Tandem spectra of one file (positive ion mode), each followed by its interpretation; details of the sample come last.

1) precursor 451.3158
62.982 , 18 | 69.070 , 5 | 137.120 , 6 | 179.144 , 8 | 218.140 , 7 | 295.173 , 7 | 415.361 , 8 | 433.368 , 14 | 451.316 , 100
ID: No annotation. Observed at 8.8 min.

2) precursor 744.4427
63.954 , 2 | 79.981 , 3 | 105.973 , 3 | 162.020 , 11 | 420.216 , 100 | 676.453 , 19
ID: Unknown. Observed at 8.9 min.

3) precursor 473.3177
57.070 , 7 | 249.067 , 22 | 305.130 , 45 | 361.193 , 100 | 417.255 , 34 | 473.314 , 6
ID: Ion C29H46O3P+, likely [M+H]+ of C29H45O3P; structure open. Likely class: Benzene and substituted derivatives. Observed at 9.1 min.
Annotated peaks: 57.070 = C4H9+; 249.067 = C13H14O3P+; 305.130 = C17H22O3P+; 361.193 = C21H30O3P+; 417.255 = C25H38O3P+ loss of C4H8; 473.314 = C29H46O3P+ (precursor)
Ranked candidates for C29H45O3P [M+H]+: CC(C)(C)c1ccc(OP(C)(=O)Oc2ccc(C(C)(C)C)cc2C(C)(C)C)c(C(C)(C)C)c1, p=25%; bis(2,4-ditert-butylphenyl) methyl phosphite, COP(Oc1ccc(C(C)(C)C)cc1C(C)(C)C)Oc1ccc(C(C)(C)C)cc1C(C)(C)C, p=14%; Cc1cc(C(C)(C)C)c(OP(O)Oc2ccc(C(C)(C)C)cc2C(C)(C)C)c(C(C)(C)C)c1, p=11%; not listed, p=50%

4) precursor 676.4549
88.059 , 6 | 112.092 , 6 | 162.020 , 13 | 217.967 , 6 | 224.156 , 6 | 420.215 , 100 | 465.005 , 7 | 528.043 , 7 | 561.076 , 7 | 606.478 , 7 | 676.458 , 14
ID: No confident match or formula. Observed at 11.0 min.

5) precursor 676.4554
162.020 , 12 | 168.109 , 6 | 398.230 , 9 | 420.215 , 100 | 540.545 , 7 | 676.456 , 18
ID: No annotation. Observed at 11.4 min.

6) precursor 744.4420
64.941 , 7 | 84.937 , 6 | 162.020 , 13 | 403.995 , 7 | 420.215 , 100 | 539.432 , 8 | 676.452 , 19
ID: Unassigned. Observed at 11.7 min.

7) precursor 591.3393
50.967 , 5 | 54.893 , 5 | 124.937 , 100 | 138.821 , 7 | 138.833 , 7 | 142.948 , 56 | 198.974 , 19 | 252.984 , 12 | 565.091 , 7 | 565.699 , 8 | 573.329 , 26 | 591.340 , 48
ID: Unassigned. Observed at 11.8 min.

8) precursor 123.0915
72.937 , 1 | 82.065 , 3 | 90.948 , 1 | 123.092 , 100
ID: Composition C7H11N2+; not identified further. Observed at 11.8 min.
Annotated peaks: 82.065 = C5H8N+ loss of C2H3N; 123.092 = C7H11N2+ (precursor)

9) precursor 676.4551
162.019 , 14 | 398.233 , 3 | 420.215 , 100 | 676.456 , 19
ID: Unassigned. Observed at 11.8 min.

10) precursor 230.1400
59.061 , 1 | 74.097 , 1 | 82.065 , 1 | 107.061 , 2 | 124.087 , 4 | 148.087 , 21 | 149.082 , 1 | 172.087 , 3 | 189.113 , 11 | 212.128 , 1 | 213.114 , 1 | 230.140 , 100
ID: Composition C12H16N5+; not identified further. Likely class: Diazines. Observed at 11.8 min.
Annotated peaks: 74.097 = C4H12N+; 82.065 = C5H8N+; 107.061 = C6H7N2+; 124.087 = C6H10N3+; 148.087 = C8H10N3+ loss of C4H6N2; 172.087 = C10H10N3+ loss of C2H6N2; 189.113 = C10H13N4+ loss of C2H3N; 230.140 = C12H16N5+ (precursor)

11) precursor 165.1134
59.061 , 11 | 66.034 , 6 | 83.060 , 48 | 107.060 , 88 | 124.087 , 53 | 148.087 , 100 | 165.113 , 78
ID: Composition C8H13N4+; not identified further. Observed at 11.8 min.
Annotated peaks: 59.061 = C2H7N2+; 66.034 = C4H4N+ loss of C4H9N3; 83.060 = C4H7N2+ loss of C4H6N2; 107.060 = C6H7N2+ loss of C2H6N2; 124.087 = C6H10N3+ loss of C2H3N; 148.087 = C8H10N3+ loss of NH3; 165.113 = C8H13N4+ (precursor)

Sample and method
Source given for the study: environmental samples
MS platform: Q Exactive
Preparation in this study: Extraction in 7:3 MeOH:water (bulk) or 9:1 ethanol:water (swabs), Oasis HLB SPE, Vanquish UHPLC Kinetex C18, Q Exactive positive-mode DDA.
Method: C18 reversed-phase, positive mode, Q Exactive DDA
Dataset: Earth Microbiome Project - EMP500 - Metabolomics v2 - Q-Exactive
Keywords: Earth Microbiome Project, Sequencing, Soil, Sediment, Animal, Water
